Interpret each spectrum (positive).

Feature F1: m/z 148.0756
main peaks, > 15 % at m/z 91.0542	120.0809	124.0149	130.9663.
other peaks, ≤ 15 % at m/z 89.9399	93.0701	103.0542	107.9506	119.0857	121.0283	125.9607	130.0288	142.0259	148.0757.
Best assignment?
Ion formula C9H10NO+; adduct and structure open. Eluted at 120 s.
Fragment ions: 91.0542: C7H7+ (loss of C2H3NO); 93.0701: C7H9+ (loss of C2HNO); 103.0542: C8H7+ (loss of CH3NO); 120.0809: C8H10N+ (loss of CO); 148.0757: C9H10NO+ (precursor)
Ranked candidates for C9H11NO2 [M+H-H2O]+: 2-(benzylamino)acetic acid, O=C(O)CNCc1ccccc1: 0.15; Phenylalanine, NC(Cc1ccccc1)C(=O)O: 0.04; other: 0.81

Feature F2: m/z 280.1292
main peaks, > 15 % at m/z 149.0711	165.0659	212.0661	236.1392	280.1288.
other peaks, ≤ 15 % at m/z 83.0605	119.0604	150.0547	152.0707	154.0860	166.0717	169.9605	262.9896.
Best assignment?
Formula C13H17N3O4 ([M+H]+), rings plus double bonds: 7. No structure assigned. Eluted at 124 s.
Fragment ions: 83.0605: C4H7N2+; 119.0604: C7H7N2+; 149.0711: C8H9N2O+; 150.0547: C8H8NO2+; 152.0707: C8H10NO2+; 154.0860: C8H12NO2+; 165.0659: C8H9N2O2+; 212.0661: C8H10N3O4+ (loss of C5H8); 236.1392: C12H18N3O2+ (loss of CO2); 280.1288: C13H18N3O4+ (precursor)

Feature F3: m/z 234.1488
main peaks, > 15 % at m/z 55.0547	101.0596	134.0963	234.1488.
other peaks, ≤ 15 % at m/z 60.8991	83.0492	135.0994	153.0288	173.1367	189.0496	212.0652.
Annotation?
Ion formula C14H20NO2+; adduct and structure open. Eluted at 129 s.
Fragment ions: 55.0547: C4H7+; 83.0492: C5H7O+; 101.0596: C5H9O2+; 134.0963: C9H12N+; 234.1488: C14H20NO2+ (precursor)
Ranked candidates: O=C(O)CCCC[n+]1ccc2c(c1)CCCC2 as [M]+ (in silico): 0.08; 4-(3,4-dihydro-1H-isoquinolin-2-yl)pentanoic acid, CC(CCC(=O)O)N1CCc2ccccc2C1 as [M+H]+: 0.03; O=C(O)CCCC[n+]1cccc2c1CCCC2 as [M]+ (in silico): 0.03; other: 0.86

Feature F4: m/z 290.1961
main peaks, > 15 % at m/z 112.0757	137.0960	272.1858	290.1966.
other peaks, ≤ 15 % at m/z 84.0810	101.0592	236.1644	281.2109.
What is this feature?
Likely formula C14H27NO5 ([M+H]+, ion C14H28NO5+). Eluted at 130 s.
Fragment ions: 84.0810: C5H10N+; 101.0592: C5H9O2+; 112.0757: C6H10NO+; 137.0960: C9H13O+; 236.1644: C14H22NO2+ (loss of 3 H2O); 272.1858: C14H26NO4+ (loss of H2O); 290.1966: C14H28NO5+ (precursor)

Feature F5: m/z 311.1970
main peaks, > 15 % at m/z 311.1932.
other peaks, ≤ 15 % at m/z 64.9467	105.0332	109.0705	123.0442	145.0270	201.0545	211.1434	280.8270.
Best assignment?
Unknown. Eluted at 132 s.

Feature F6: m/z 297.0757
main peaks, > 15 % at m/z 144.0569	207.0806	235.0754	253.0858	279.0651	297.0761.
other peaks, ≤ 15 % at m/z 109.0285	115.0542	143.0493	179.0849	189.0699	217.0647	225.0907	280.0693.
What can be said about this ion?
Likely formula C17H12O5 ([M+H]+, ion C17H13O5+). Class: Naphthalenes. Eluted at 133 s.
Fragment ions: 109.0285: C6H5O2+; 115.0542: C9H7+; 143.0493: C10H7O+; 144.0569: C10H8O+•; 179.0849: C14H11+; 189.0699: C15H9+; 207.0806: C15H11O+ (loss of C2H2O4); 217.0647: C16H9O+ (loss of CH4O4); 225.0907: C15H13O2+ (loss of C2O3); 235.0754: C16H11O2+ (loss of CH2O3); 253.0858: C16H13O3+ (loss of CO2); 279.0651: C17H11O4+ (loss of H2O); 297.0761: C17H13O5+ (precursor)

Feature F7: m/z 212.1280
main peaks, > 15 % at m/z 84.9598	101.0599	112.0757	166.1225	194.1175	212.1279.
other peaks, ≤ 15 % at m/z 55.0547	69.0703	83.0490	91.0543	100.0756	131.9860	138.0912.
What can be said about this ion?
Ion formula C11H18NO3+; adduct and structure open. Eluted at 134 s.
Fragment ions: 55.0547: C4H7+; 69.0703: C5H9+; 83.0490: C5H7O+; 91.0543: C7H7+; 100.0756: C5H10NO+; 101.0599: C5H9O2+; 112.0757: C6H10NO+; 138.0912: C8H12NO+ (loss of C3H6O2); 166.1225: C10H16NO+ (loss of CH2O2); 194.1175: C11H16NO2+ (loss of H2O); 212.1279: C11H18NO3+ (precursor)

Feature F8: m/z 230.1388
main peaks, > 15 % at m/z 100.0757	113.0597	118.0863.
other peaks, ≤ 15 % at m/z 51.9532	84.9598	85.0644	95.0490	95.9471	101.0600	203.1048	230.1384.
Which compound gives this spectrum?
Likely formula C11H19NO4 ([M+H]+, ion C11H20NO4+). Eluted at 134 s.
Fragment ions: 85.0644: C5H9O+; 95.0490: C6H7O+; 100.0757: C5H10NO+; 101.0600: C5H9O2+; 113.0597: C6H9O2+; 118.0863: C5H12NO2+; 230.1384: C11H20NO4+ (precursor)
Ranked candidates for C11H19NO4 [M+H]+: 3-methyl-2-(5-oxohexanoylamino)butanoic acid, CC(=O)CCCC(=O)NC(C(=O)O)C(C)C: 0.07; CC(=CC(=O)NCCCCC(=O)O)CCO (in silico): 0.03; other: 0.90

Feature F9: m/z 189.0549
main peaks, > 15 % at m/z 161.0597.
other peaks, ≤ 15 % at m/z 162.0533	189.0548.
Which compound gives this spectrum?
Ion formula C11H9O3+; adduct and structure open. Eluted at 138 s.
Fragment ions: 161.0597: C10H9O2+ (loss of CO); 189.0548: C11H9O3+ (precursor)

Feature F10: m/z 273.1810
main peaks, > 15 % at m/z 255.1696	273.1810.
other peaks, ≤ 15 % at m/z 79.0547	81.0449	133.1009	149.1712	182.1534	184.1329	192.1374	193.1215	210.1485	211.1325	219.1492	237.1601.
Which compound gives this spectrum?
Likely formula C13H24N2O4 ([M+H]+, ion C13H25N2O4+). Eluted at 143 s.
Fragment ions: 79.0547: C6H7+; 81.0449: C4H5N2+; 133.1009: C10H13+; 182.1534: C11H20NO+ (loss of C2H5NO3); 184.1329: C10H18NO2+ (loss of C3H7NO2); 192.1374: C12H18NO+ (loss of CH7NO3); 193.1215: C12H17O2+ (loss of CH8N2O2); 210.1485: C12H20NO2+ (loss of CH5NO2); 211.1325: C12H19O3+ (loss of CH6N2O); 219.1492: C13H19N2O+ (loss of 3 H2O); 237.1601: C13H21N2O2+ (loss of 2 H2O); 255.1696: C13H23N2O3+ (loss of H2O); 273.1810: C13H25N2O4+ (precursor)

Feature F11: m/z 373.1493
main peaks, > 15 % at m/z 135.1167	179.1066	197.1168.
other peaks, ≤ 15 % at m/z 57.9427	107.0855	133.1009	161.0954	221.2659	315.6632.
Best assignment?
Likely formula C17H24O9 ([M+H]+, ion C17H25O9+). Eluted at 146 s.
Fragment ions: 107.0855: C8H11+; 133.1009: C10H13+; 135.1167: C10H15+; 161.0954: C11H13O+; 179.1066: C11H15O2+; 197.1168: C11H17O3+
Ranked candidates for C17H24O9 [M+H]+: CC1(C)CC(OC2OC(C(=O)O)C(O)C(O)C2O)CC2(C)OC(=O)C=C12 (in silico): 0.18; other: 0.82

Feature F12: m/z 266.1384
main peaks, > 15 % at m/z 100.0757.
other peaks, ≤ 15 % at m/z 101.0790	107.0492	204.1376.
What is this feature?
Ion formula C14H20NO4+; adduct and structure open. Eluted at 150 s.
Fragment ions: 100.0757: C5H10NO+; 107.0492: C7H7O+; 204.1376: C13H18NO+ (loss of CH2O3)

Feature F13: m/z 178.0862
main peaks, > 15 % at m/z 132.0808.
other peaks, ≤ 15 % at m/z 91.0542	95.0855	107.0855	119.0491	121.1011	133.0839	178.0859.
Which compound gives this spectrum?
Likely formula C10H11NO2 ([M+H]+, ion C10H12NO2+). Eluted at 152 s.
Fragment ions: 91.0542: C7H7+ (loss of C3H5NO2); 95.0855: C7H11+ (loss of C3HNO2); 107.0855: C8H11+ (loss of C2HNO2); 119.0491: C8H7O+ (loss of C2H5NO); 132.0808: C9H10N+ (loss of CH2O2); 178.0859: C10H12NO2+ (precursor)
Ranked candidates for C10H11NO2 [M+H]+: 1,2,3,4-Tetrahydroisoquinoline-3-carboxylic acid, O=C(O)C1Cc2ccccc2CN1: 0.11; O=C(O)C1NCCc2ccccc21: 0.03; other: 0.86

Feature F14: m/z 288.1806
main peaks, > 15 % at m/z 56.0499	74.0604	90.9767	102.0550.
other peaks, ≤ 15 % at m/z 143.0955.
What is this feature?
Likely formula C14H25NO5 ([M+H]+, ion C14H26NO5+). Class: Carboxylic acids and derivatives. Eluted at 154 s.
Fragment ions: 56.0499: C3H6N+; 74.0604: C3H8NO+; 102.0550: C4H8NO2+

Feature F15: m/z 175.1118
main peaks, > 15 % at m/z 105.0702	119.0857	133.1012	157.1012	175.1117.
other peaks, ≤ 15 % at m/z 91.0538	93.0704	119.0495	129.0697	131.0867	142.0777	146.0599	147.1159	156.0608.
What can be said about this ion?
Ion formula C12H15O+; adduct and structure open. Eluted at 154 s.
Fragment ions: 91.0538: C7H7+ (loss of C5H8O); 93.0704: C7H9+ (loss of C5H6O); 105.0702: C8H9+ (loss of C4H6O); 119.0495: C8H7O+ (loss of C4H8); 119.0857: C9H11+ (loss of C3H4O); 129.0697: C10H9+ (loss of C2H6O); 133.1012: C10H13+ (loss of C2H2O); 142.0777: C11H10+•; 147.1159: C11H15+ (loss of CO); 157.1012: C12H13+ (loss of H2O); 175.1117: C12H15O+ (precursor)

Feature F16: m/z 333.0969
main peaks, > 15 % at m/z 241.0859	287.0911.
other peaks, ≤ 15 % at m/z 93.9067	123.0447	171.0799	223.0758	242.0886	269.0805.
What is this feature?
Likely formula C17H16O7 ([M+H]+, ion C17H17O7+). Eluted at 156 s.
Fragment ions: 123.0447: C7H7O2+; 171.0799: C12H11O+; 223.0758: C15H11O2+; 241.0859: C15H13O3+ (loss of C2H4O4); 269.0805: C16H13O4+ (loss of CH2O2 + H2O); 287.0911: C16H15O5+ (loss of CH2O2)

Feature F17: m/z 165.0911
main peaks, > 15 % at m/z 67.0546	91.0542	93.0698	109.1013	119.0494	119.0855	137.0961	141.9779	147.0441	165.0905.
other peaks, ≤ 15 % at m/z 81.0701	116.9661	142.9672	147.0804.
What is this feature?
Ion formula C10H13O2+; adduct and structure open. Eluted at 162 s.
Fragment ions: 67.0546: C5H7+ (loss of C5H6O2); 81.0701: C6H9+ (loss of C4H4O2); 91.0542: C7H7+ (loss of C3H6O2); 93.0698: C7H9+ (loss of C3H4O2); 109.1013: C8H13+ (loss of C2O2); 119.0494: C8H7O+ (loss of C2H6O); 119.0855: C9H11+ (loss of CH2O2); 137.0961: C9H13O+ (loss of CO); 147.0804: C10H11O+ (loss of H2O); 165.0905: C10H13O2+ (precursor)

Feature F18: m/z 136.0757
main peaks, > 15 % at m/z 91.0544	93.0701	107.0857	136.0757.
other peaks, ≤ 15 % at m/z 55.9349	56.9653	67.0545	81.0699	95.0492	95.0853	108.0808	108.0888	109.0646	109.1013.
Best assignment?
Ion formula C8H10NO+; adduct and structure open. Eluted at 169 s.
Fragment ions: 67.0545: C5H7+ (loss of C3H3NO); 81.0699: C6H9+ (loss of C2HNO); 91.0544: C7H7+ (loss of CH3NO); 93.0701: C7H9+ (loss of HNCO); 95.0492: C6H7O+ (loss of C2H3N); 108.0808: C7H10N+ (loss of CO); 109.0646: C7H9O+ (loss of HCN); 136.0757: C8H10NO+ (precursor)

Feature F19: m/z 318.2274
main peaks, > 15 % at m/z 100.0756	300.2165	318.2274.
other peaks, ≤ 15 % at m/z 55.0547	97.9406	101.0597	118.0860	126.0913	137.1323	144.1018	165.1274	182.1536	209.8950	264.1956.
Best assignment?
Likely formula C16H31NO5 ([M+H]+, ion C16H32NO5+). Eluted at 171 s.
Fragment ions: 55.0547: C4H7+; 100.0756: C5H10NO+; 101.0597: C5H9O2+; 118.0860: C5H12NO2+; 126.0913: C7H12NO+; 137.1323: C10H17+; 144.1018: C7H14NO2+; 165.1274: C11H17O+; 182.1536: C11H20NO+; 264.1956: C16H26NO2+ (loss of 3 H2O); 300.2165: C16H30NO4+ (loss of H2O); 318.2274: C16H32NO5+ (precursor)

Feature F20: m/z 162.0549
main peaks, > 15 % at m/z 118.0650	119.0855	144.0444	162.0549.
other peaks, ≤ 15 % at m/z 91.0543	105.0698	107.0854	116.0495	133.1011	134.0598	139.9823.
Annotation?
Likely formula C9H7NO2 ([M+H]+, ion C9H8NO2+). Eluted at 175 s.
Fragment ions: 91.0543: C7H7+ (loss of C2HNO2); 116.0495: C8H6N+ (loss of CH2O2); 118.0650: C8H8N+ (loss of CO2); 134.0598: C8H8NO+ (loss of CO); 144.0444: C9H6NO+ (loss of H2O); 162.0549: C9H8NO2+ (precursor)
Ranked candidates for C9H7NO2 [M+H]+: Indole-3-carboxylic acid, O=C(O)c1c[nH]c2ccccc12: 0.15; other: 0.85

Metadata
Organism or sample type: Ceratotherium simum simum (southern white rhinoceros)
Mass spectrometer: Q Exactive
Preparation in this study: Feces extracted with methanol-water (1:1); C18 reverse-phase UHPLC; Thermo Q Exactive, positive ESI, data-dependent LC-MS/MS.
Sample metadata: material: feces; setting: zoo; health: healthy; latitude and longitude as deposited: 32.88 N, 117.23 W; method: C18 reverse phase, positive ESI, Q Exactive; extract: methanol-water (1:1); sex: female
Dataset: SD Zoo - Rhino fecal samples 2019
